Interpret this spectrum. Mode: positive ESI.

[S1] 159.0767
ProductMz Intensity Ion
70.066    4.0
72.045    6.9       C3H6NO+
83.061    17.3      C4H7N2+
84.045    8.1       C4H6NO+
98.976    7.8
113.071   67.1      C5H9N2O+
116.986   7.1
117.066   4.2       C4H9N2O2+
128.951   6.0
159.077   100.0     C6H11N2O3+ (precursor)
-> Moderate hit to 5-hydroxyectoine, CC1=NC(C(=O)O)C(O)CN1; C6H10N2O3 as [M+H]+. The formula is firmer than the structure. Compound class: Organic acids and derivatives > Carboxylic acids and derivatives. Observed at 1.1 min.

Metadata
Organism: Solanum lycopersicum
Mass spectrometer: Q Exactive
Sample metadata: extract: moist swab (50% ethanol); method: Scherzo column, positive ESI, Q Exactive; material: Surface
Study: Tomato Endophyte Positive Mode
Accession: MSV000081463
